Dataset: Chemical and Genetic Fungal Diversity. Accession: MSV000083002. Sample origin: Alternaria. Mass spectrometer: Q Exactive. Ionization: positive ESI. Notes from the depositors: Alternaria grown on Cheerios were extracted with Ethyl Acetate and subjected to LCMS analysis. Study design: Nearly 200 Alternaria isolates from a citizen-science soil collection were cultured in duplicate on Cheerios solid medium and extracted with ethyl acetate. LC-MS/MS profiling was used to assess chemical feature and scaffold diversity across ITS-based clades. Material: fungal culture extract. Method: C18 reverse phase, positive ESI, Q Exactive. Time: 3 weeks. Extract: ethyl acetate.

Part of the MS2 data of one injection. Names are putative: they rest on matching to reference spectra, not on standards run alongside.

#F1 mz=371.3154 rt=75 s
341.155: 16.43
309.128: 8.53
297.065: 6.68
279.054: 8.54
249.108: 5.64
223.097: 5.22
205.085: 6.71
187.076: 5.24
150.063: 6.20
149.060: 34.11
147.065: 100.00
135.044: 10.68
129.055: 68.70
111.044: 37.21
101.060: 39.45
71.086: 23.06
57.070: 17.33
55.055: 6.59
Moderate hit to Di(2-ethylhexyl) adipate, CCCCC(CC)COC(=O)CCCCC(=O)OCC(CC)CCCC; C22H42O4 as [M+H]+. The formula is firmer than the structure.
Assigned peaks: m/z 147.065 C6H11O4+ | m/z 129.055 C6H9O3+ | m/z 111.044 C6H7O2+ | m/z 101.060 C5H9O2+ | m/z 71.086 C5H11+ | m/z 57.070 C4H9+ | m/z 55.055 C4H7+

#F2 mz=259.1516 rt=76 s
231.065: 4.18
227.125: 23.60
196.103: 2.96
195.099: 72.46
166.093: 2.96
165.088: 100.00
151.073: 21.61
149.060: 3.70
Ion C9H19N6O3+, likely [M+H]+ of C9H18N6O3; structure open. Estimated probability 0.97.
Assigned peaks: m/z 227.125 C8H15N6O2+ (CH4O lost) | m/z 195.099 C7H11N6O+ (C2H8O2 lost) | m/z 165.088 C6H9N6+ (C3H10O3 lost)
Candidates for C9H18N6O3 [M+H]+, with the chance of each: COCNc1nc(NCOC)nc(NCOC)n1 45% | COCNc1nc(N)nc(N(COC)COC)n1 24% | not listed 31%

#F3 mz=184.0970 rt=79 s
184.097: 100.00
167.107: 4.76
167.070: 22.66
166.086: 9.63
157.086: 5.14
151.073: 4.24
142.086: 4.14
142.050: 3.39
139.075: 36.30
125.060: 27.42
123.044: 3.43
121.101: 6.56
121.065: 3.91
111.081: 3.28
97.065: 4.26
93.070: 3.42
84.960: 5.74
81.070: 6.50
Ion C9H14NO3+, likely [M+H]+ of C9H13NO3; structure open. Estimated probability 0.93.
Assigned peaks: m/z 184.097 precursor | m/z 167.070 C9H11O3+ (NH3 lost) | m/z 166.086 C9H12NO2+ (H2O lost) | m/z 157.086 C8H13O3+ (HCN lost) | m/z 142.086 C7H12NO2+ (C2H2O lost) | m/z 142.050 C6H8NO3+ (C3H6 lost) | m/z 139.075 C8H11O2+ (CH3NO lost) | m/z 125.060 C7H9O2+ (C2H5NO lost) | m/z 123.044 C7H7O2+ (C2H7NO lost) | m/z 121.065 C8H9O+ (CH5NO2 lost) | m/z 111.081 C7H11O+ (C2H3NO2 lost) | m/z 97.065 C6H9O+ (C3H5NO2 lost) | m/z 93.070 C7H9+ (C2H5NO3 lost) | m/z 81.070 C6H9+ (C3H5NO3 lost)
Candidates for C9H13NO3 [M+H]+, with the chance of each: 3-Aipta, CC(=O)C1=C(O)C(C(C)C)NC1=O 20% | not listed 80%

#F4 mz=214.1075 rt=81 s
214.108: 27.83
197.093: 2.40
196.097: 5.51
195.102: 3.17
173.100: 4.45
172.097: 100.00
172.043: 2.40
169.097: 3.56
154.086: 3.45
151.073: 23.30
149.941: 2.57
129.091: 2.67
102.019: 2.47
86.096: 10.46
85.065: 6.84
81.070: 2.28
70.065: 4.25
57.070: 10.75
Ion formula C10H16NO4+; adduct and structure open. Estimated probability 1.00.
Assigned peaks: m/z 214.108 precursor | m/z 196.097 C10H14NO3+ (H2O lost) | m/z 172.097 C8H14NO3+ (C2H2O lost) | m/z 86.096 C5H12N+ (C5H4O4 lost) | m/z 85.065 C5H9O+ (C5H7NO3 lost) | m/z 70.065 C4H8N+ (C6H8O4 lost) | m/z 57.070 C4H9+ (C6H7NO4 lost)

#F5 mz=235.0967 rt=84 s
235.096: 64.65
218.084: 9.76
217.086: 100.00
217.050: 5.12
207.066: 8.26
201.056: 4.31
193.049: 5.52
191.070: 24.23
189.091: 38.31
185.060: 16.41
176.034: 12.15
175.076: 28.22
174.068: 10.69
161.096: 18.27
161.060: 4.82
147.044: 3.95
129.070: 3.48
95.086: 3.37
Ion C13H15O4+, likely [M+H]+ of C13H14O4; structure open. Estimated probability 0.82.
Assigned peaks: m/z 235.096 precursor | m/z 217.086 C13H13O3+ (H2O lost) | m/z 207.066 C11H11O4+ (C2H4 lost) | m/z 193.049 C10H9O4+ (C3H6 lost) | m/z 191.070 C11H11O3+ (C2H4O lost) | m/z 189.091 C12H13O2+ (CH2O2 lost) | m/z 185.060 C12H9O2+ (CH6O2 lost) | m/z 175.076 C11H11O2+ (C2H4O2 lost) | m/z 174.068 C11H10O2+• | m/z 161.096 C11H13O+ (C2H2O3 lost) | m/z 161.060 C10H9O2+ (C3H6O2 lost)

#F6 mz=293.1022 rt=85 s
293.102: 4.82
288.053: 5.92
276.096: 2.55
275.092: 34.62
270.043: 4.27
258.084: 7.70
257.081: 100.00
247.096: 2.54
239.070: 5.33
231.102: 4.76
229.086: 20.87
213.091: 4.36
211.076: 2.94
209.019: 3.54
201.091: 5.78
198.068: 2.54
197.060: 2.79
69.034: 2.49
[M+H]+ of C15H16O6. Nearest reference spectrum Altenuene, COc1cc(O)c2c(c1)C1=CC(O)C(O)CC1(C)OC2=O; the fit is partial, so an isomer is as likely.
Assigned peaks: m/z 293.102 precursor | m/z 275.092 C15H15O5+ (H2O lost) | m/z 257.081 C15H13O4+ (2 H2O lost) | m/z 247.096 C14H15O4+ (CH2O2 lost) | m/z 239.070 C15H11O3+ (3 H2O lost) | m/z 231.102 C14H15O3+ (CH2O3 lost) | m/z 229.086 C14H13O3+ (CH2O2 + H2O lost) | m/z 213.091 C14H13O2+ (CH4O4 lost) | m/z 69.034 C4H5O+

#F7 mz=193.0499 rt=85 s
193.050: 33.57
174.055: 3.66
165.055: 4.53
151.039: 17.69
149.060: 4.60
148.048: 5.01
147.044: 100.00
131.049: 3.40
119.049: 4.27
Ion C10H9O4+, likely [M+H]+ of C10H8O4; structure open. Estimated probability 0.86.
Assigned peaks: m/z 193.050 precursor | m/z 165.055 C9H9O3+ (CO lost) | m/z 151.039 C8H7O3+ (C2H2O lost) | m/z 149.060 C9H9O2+ (CO2 lost) | m/z 147.044 C9H7O2+ (CH2O2 lost) | m/z 119.049 C8H7O+ (C2H2O3 lost)

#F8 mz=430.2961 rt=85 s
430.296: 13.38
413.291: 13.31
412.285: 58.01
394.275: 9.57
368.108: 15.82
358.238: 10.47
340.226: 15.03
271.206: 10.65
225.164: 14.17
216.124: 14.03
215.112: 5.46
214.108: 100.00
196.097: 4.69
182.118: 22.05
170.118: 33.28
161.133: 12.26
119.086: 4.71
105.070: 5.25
[M+H]+ of C26H39NO4; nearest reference CCC(C)c1c(O)c(C(=O)C2C3C(C)CC(C)CC3C=CC2C2(C)OC2C)c(O)n1C, or a close isomer.
Assigned peaks: m/z 430.296 precursor | m/z 412.285 C26H38NO3+ (H2O lost) | m/z 394.275 C26H36NO2+ (2 H2O lost) | m/z 358.238 C22H32NO3+ (C4H8O lost) | m/z 225.164 C17H21+ | m/z 214.108 C10H16NO4+ | m/z 196.097 C10H14NO3+ | m/z 182.118 C10H16NO2+ | m/z 170.118 C9H16NO2+ | m/z 161.133 C12H17+ | m/z 119.086 C9H11+ | m/z 105.070 C8H9+

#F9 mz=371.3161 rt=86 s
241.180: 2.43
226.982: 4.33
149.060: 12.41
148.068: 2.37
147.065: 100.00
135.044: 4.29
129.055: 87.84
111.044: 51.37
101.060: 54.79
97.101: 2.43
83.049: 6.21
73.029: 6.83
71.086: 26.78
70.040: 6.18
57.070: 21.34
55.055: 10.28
Level 3: C22H42O4 | [M+H]+ | Di(2-ethylhexyl) adipate or isomer | C(CCCC(=O)OCC(CC)CCCC)C(=O)OCC(CC)CCCC.
Assigned peaks: m/z 147.065 C6H11O4+ | m/z 129.055 C6H9O3+ | m/z 111.044 C6H7O2+ | m/z 101.060 C5H9O2+ | m/z 83.049 C5H7O+ | m/z 71.086 C5H11+ | m/z 57.070 C4H9+ | m/z 55.055 C4H7+

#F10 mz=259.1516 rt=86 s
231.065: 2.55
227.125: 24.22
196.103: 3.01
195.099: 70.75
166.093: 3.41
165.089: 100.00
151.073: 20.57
Ion C9H19N6O3+, likely [M+H]+ of C9H18N6O3; structure open. Estimated probability 0.97.
Assigned peaks: m/z 227.125 C8H15N6O2+ (CH4O lost) | m/z 195.099 C7H11N6O+ (C2H8O2 lost) | m/z 165.089 C6H9N6+ (C3H10O3 lost)
Candidates for C9H18N6O3 [M+H]+, with the chance of each: COCNc1nc(NCOC)nc(NCOC)n1 45% | COCNc1nc(N)nc(N(COC)COC)n1 24% | not listed 31%

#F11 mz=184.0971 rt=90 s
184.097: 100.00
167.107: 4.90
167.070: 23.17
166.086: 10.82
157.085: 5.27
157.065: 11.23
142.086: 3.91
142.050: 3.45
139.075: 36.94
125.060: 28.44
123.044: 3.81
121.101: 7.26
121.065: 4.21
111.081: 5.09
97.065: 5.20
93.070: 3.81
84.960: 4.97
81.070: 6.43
Ion C9H14NO3+, likely [M+H]+ of C9H13NO3; structure open. Estimated probability 0.92.
Assigned peaks: m/z 184.097 precursor | m/z 167.070 C9H11O3+ (NH3 lost) | m/z 166.086 C9H12NO2+ (H2O lost) | m/z 157.085 C8H13O3+ (HCN lost) | m/z 142.086 C7H12NO2+ (C2H2O lost) | m/z 142.050 C6H8NO3+ (C3H6 lost) | m/z 139.075 C8H11O2+ (CH3NO lost) | m/z 125.060 C7H9O2+ (C2H5NO lost) | m/z 123.044 C7H7O2+ (C2H7NO lost) | m/z 121.065 C8H9O+ (CH5NO2 lost) | m/z 111.081 C7H11O+ (C2H3NO2 lost) | m/z 97.065 C6H9O+ (C3H5NO2 lost) | m/z 93.070 C7H9+ (C2H5NO3 lost) | m/z 81.070 C6H9+ (C3H5NO3 lost)
Candidates for C9H13NO3 [M+H]+, with the chance of each: 3-Aipta, CC(=O)C1=C(O)C(C(C)C)NC1=O 20% | not listed 80%

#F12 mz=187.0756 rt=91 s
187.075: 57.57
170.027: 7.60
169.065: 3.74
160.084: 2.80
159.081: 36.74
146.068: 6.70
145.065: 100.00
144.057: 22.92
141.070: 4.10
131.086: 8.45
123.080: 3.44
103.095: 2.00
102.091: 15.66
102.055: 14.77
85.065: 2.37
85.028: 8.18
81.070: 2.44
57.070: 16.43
Ion formula C12H11O2+; adduct and structure open. Estimated probability 1.00.
Assigned peaks: m/z 187.075 precursor | m/z 159.081 C11H11O+ (CO lost) | m/z 145.065 C10H9O+ (C2H2O lost) | m/z 144.057 C10H8O+• | m/z 141.070 C11H9+ (CH2O2 lost) | m/z 131.086 C10H11+ (C2O2 lost) | m/z 85.028 C4H5O2+ (C8H6 lost)

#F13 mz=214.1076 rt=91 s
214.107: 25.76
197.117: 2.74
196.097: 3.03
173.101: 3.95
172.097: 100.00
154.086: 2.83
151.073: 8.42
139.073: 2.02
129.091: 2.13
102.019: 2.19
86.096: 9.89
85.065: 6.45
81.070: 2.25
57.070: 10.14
Ion formula C10H16NO4+; adduct and structure open. Estimated probability 1.00.
Assigned peaks: m/z 214.107 precursor | m/z 172.097 C8H14NO3+ (C2H2O lost) | m/z 86.096 C5H12N+ (C5H4O4 lost) | m/z 85.065 C5H9O+ (C5H7NO3 lost) | m/z 57.070 C4H9+ (C6H7NO4 lost)

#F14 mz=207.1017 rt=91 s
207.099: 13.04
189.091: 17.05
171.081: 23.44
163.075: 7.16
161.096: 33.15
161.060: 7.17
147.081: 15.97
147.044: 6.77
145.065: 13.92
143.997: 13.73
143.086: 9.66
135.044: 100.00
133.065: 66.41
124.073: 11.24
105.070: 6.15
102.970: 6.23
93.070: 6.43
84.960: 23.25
Ion formula C12H15O3+; adduct and structure open. Estimated probability 1.00.
Assigned peaks: m/z 189.091 C12H13O2+ (H2O lost) | m/z 171.081 C12H11O+ (2 H2O lost) | m/z 163.075 C10H11O2+ (C2H4O lost) | m/z 161.096 C11H13O+ (CH2O2 lost) | m/z 161.060 C10H9O2+ (C2H6O lost) | m/z 147.081 C10H11O+ (C2H4O2 lost) | m/z 147.044 C9H7O2+ (C3H8O lost) | m/z 145.065 C10H9O+ (C2H6O2 lost) | m/z 143.086 C11H11+ (CH2O2 + H2O lost) | m/z 135.044 C8H7O2+ (C4H8O lost) | m/z 133.065 C9H9O+ (C3H6O2 lost) | m/z 105.070 C8H9+ (C4H6O3 lost) | m/z 93.070 C7H9+ (C5H6O3 lost)

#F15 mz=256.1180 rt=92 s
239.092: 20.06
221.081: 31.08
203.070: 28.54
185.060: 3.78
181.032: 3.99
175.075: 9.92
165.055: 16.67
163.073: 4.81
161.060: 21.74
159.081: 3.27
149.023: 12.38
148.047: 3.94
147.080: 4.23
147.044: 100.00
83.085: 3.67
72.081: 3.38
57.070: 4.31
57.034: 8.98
Ion C12H18NO5+, likely [M+NH4]+ of C12H14O5; structure open. Estimated probability 0.99.
Assigned peaks: m/z 239.092 C12H15O5+ (NH3 lost) | m/z 221.081 C12H13O4+ (H2O + NH3 lost) | m/z 203.070 C12H11O3+ (2 H2O + NH3 lost) | m/z 175.075 C11H11O2+ (CH7NO3 lost) | m/z 165.055 C9H9O3+ (C3H9NO2 lost) | m/z 161.060 C10H9O2+ (C2H9NO3 lost) | m/z 147.080 C10H11O+ (C2H7NO4 lost) | m/z 147.044 C9H7O2+ (C3H11NO3 lost) | m/z 57.070 C4H9+ (C8H9NO5 lost) | m/z 57.034 C3H5O+ (C9H13NO4 lost)

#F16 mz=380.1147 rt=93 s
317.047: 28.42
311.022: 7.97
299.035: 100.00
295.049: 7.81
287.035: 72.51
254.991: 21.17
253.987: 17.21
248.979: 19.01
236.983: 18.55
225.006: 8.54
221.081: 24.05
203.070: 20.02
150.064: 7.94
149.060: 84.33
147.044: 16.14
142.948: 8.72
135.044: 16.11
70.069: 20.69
Unassigned.

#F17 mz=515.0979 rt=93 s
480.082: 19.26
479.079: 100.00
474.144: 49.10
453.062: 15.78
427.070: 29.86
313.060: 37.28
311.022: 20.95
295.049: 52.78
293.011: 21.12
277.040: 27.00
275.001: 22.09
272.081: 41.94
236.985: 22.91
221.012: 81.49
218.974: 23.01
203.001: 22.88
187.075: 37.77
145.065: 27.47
Unknown.

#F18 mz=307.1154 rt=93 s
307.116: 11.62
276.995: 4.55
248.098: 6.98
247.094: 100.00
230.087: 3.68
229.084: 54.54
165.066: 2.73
Ion C14H20NaO6+, likely [M+Na]+ of C14H20O6; structure open. Estimated probability 0.90.
Assigned peaks: m/z 307.116 precursor | m/z 247.094 C12H16NaO4+ (C2H4O2 lost) | m/z 229.084 C12H14NaO3+ (C2H6O3 lost)

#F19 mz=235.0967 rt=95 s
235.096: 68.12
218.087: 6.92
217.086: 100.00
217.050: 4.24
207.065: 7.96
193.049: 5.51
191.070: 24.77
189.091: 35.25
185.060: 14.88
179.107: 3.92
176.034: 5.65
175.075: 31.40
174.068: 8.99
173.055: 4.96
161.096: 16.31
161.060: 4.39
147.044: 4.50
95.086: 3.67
Ion C13H15O4+, likely [M+H]+ of C13H14O4; structure open. Estimated probability 0.83.
Assigned peaks: m/z 235.096 precursor | m/z 217.086 C13H13O3+ (H2O lost) | m/z 207.065 C11H11O4+ (C2H4 lost) | m/z 193.049 C10H9O4+ (C3H6 lost) | m/z 191.070 C11H11O3+ (C2H4O lost) | m/z 189.091 C12H13O2+ (CH2O2 lost) | m/z 185.060 C12H9O2+ (CH6O2 lost) | m/z 175.075 C11H11O2+ (C2H4O2 lost) | m/z 161.096 C11H13O+ (C2H2O3 lost) | m/z 161.060 C10H9O2+ (C3H6O2 lost) | m/z 147.044 C9H7O2+ (C4H8O2 lost)

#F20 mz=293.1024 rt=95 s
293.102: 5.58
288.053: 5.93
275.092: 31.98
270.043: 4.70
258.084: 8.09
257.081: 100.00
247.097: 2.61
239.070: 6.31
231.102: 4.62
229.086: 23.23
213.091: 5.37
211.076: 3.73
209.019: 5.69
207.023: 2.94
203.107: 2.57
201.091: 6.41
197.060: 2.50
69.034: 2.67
Tentative: Altenuene (C15H16O6, [M+H]+), OC1CC2(C)OC(=O)c3c(O)cc(OC)cc3C2=CC1O, or a close isomer.
Assigned peaks: m/z 293.102 precursor | m/z 275.092 C15H15O5+ (H2O lost) | m/z 257.081 C15H13O4+ (2 H2O lost) | m/z 239.070 C15H11O3+ (3 H2O lost) | m/z 231.102 C14H15O3+ (CH2O3 lost) | m/z 229.086 C14H13O3+ (CH2O2 + H2O lost) | m/z 213.091 C14H13O2+ (CH4O4 lost) | m/z 211.076 C14H11O2+ (CH6O4 lost) | m/z 203.107 C13H15O2+ (C2H2O4 lost) | m/z 201.091 C13H13O2+ (C2H4O4 lost) | m/z 197.060 C13H9O2+ (C2H8O4 lost) | m/z 69.034 C4H5O+

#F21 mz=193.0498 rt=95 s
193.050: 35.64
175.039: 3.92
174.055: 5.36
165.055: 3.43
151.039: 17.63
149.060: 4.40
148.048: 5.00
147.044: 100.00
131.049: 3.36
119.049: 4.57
Ion C10H9O4+, likely [M+H]+ of C10H8O4; structure open. Estimated probability 0.86.
Assigned peaks: m/z 193.050 precursor | m/z 151.039 C8H7O3+ (C2H2O lost) | m/z 149.060 C9H9O2+ (CO2 lost) | m/z 147.044 C9H7O2+ (CH2O2 lost) | m/z 119.049 C8H7O+ (C2H2O3 lost)

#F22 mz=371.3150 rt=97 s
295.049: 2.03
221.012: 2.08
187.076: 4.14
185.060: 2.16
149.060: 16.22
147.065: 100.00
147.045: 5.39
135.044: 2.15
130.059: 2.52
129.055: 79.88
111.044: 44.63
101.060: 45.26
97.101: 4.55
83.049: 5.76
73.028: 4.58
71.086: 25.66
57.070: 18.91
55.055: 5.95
[M+H]+ of C22H42O4. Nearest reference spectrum Di(2-ethylhexyl) adipate, CCCCC(CC)COC(=O)CCCCC(=O)OCC(CC)CCCC; the fit is partial, so an isomer is as likely.
Assigned peaks: m/z 147.065 C6H11O4+ | m/z 129.055 C6H9O3+ | m/z 111.044 C6H7O2+ | m/z 101.060 C5H9O2+ | m/z 71.086 C5H11+ | m/z 57.070 C4H9+ | m/z 55.055 C4H7+

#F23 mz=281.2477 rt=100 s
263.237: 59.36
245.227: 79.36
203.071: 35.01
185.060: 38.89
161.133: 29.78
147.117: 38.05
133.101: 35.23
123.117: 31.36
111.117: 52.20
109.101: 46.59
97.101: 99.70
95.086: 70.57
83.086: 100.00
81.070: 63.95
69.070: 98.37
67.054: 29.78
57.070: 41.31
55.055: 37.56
Ion formula C18H33O2+; adduct and structure open. Estimated probability 1.00.
Assigned peaks: m/z 263.237 C18H31O+ (H2O lost) | m/z 245.227 C18H29+ (2 H2O lost) | m/z 147.117 C11H15+ (C7H18O2 lost) | m/z 133.101 C10H13+ (C8H20O2 lost) | m/z 123.117 C9H15+ (C9H18O2 lost) | m/z 111.117 C8H15+ (C10H18O2 lost) | m/z 109.101 C8H13+ (C10H20O2 lost) | m/z 97.101 C7H13+ (C11H20O2 lost) | m/z 95.086 C7H11+ (C11H22O2 lost) | m/z 83.086 C6H11+ (C12H22O2 lost) | m/z 81.070 C6H9+ | m/z 69.070 C5H9+ | m/z 67.054 C5H7+ | m/z 57.070 C4H9+ | m/z 55.055 C4H7+

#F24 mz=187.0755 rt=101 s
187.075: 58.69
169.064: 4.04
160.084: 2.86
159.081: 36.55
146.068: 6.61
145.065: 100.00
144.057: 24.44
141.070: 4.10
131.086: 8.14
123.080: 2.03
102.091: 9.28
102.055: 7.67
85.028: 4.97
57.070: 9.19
Ion formula C12H11O2+; adduct and structure open. Estimated probability 1.00.
Assigned peaks: m/z 187.075 precursor | m/z 169.064 C12H9O+ (H2O lost) | m/z 159.081 C11H11O+ (CO lost) | m/z 145.065 C10H9O+ (C2H2O lost) | m/z 144.057 C10H8O+• | m/z 141.070 C11H9+ (CH2O2 lost) | m/z 131.086 C10H11+ (C2O2 lost) | m/z 85.028 C4H5O2+ (C8H6 lost)

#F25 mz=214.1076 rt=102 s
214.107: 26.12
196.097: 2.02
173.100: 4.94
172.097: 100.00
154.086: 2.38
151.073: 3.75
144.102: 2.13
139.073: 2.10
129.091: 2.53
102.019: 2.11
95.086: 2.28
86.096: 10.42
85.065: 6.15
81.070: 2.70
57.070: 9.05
Ion formula C10H16NO4+; adduct and structure open. Estimated probability 1.00.
Assigned peaks: m/z 214.107 precursor | m/z 172.097 C8H14NO3+ (C2H2O lost) | m/z 86.096 C5H12N+ (C5H4O4 lost) | m/z 85.065 C5H9O+ (C5H7NO3 lost) | m/z 57.070 C4H9+ (C6H7NO4 lost)

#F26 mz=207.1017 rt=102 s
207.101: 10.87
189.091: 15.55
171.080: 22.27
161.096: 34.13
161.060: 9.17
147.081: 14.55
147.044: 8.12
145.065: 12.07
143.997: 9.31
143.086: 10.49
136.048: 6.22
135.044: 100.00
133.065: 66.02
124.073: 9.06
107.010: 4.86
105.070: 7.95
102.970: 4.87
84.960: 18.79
Ion formula C12H15O3+; adduct and structure open. Estimated probability 1.00.
Assigned peaks: m/z 207.101 precursor | m/z 189.091 C12H13O2+ (H2O lost) | m/z 171.080 C12H11O+ (2 H2O lost) | m/z 161.096 C11H13O+ (CH2O2 lost) | m/z 161.060 C10H9O2+ (C2H6O lost) | m/z 147.081 C10H11O+ (C2H4O2 lost) | m/z 147.044 C9H7O2+ (C3H8O lost) | m/z 145.065 C10H9O+ (C2H6O2 lost) | m/z 143.086 C11H11+ (CH2O2 + H2O lost) | m/z 135.044 C8H7O2+ (C4H8O lost) | m/z 133.065 C9H9O+ (C3H6O2 lost) | m/z 105.070 C8H9+ (C4H6O3 lost)

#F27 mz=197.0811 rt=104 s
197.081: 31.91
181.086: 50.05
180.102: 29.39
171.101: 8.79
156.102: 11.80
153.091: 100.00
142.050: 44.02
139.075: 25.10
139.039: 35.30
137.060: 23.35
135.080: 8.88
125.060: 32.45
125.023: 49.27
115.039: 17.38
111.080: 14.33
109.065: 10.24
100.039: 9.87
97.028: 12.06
Ion formula C10H13O4+; adduct and structure open. Estimated probability 0.99.
Assigned peaks: m/z 197.081 precursor | m/z 153.091 C9H13O2+ (CO2 lost) | m/z 139.075 C8H11O2+ (C2H2O2 lost) | m/z 139.039 C7H7O3+ (C3H6O lost) | m/z 137.060 C8H9O2+ (C2H4O2 lost) | m/z 135.080 C9H11O+ (CH2O3 lost) | m/z 125.060 C7H9O2+ (C3H4O2 lost) | m/z 125.023 C6H5O3+ (C4H8O lost) | m/z 115.039 C5H7O3+ (C5H6O lost) | m/z 111.080 C7H11O+ (C3H2O3 lost) | m/z 109.065 C7H9O+ (C3H4O3 lost) | m/z 97.028 C5H5O2+ (C5H8O2 lost)

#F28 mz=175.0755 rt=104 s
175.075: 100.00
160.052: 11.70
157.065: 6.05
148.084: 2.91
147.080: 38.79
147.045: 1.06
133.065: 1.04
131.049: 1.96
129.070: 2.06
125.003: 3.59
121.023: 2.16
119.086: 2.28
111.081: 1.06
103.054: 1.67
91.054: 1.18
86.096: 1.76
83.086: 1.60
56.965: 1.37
Ion formula C11H11O2+; adduct and structure open. Estimated probability 1.00.
Assigned peaks: m/z 175.075 precursor | m/z 160.052 C10H8O2+• | m/z 157.065 C11H9O+ (H2O lost) | m/z 147.080 C10H11O+ (CO lost) | m/z 131.049 C9H7O+ (C2H4O lost) | m/z 129.070 C10H9+ (CH2O2 lost) | m/z 119.086 C9H11+ (C2O2 lost) | m/z 103.054 C8H7+ (C3H4O2 lost)
Candidates for C11H10O2 [M+H]+, with the chance of each: Menadiol, Cc1cc(O)c2ccccc2c1O 15% | not listed 85%

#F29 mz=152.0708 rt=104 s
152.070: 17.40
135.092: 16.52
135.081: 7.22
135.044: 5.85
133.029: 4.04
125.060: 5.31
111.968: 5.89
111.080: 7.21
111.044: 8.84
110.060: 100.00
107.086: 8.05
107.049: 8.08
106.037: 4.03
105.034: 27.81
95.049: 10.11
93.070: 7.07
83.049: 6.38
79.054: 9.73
Ion C8H10NO2+, likely [M+H]+ of C8H9NO2; structure open. Estimated probability 0.90.
Assigned peaks: m/z 152.070 precursor | m/z 135.044 C8H7O2+ (NH3 lost) | m/z 125.060 C7H9O2+ (HCN lost) | m/z 111.044 C6H7O2+ (C2H3N lost) | m/z 110.060 C6H8NO+ (C2H2O lost) | m/z 107.049 C7H7O+ (CH3NO lost) | m/z 105.034 C7H5O+ (CH5NO lost) | m/z 95.049 C6H7O+ (C2H3NO lost) | m/z 93.070 C7H9+ (CHNO2 lost) | m/z 83.049 C5H7O+ (C3H3NO lost) | m/z 79.054 C6H7+ (C2H3NO2 lost)
Candidates for C8H9NO2 [M+H]+, with the chance of each: Acetaminophen, CC(=O)Nc1ccc(O)cc1 26% | 3-Acetamidophenol, CC(=O)Nc1cccc(O)c1 13% | not listed 61%
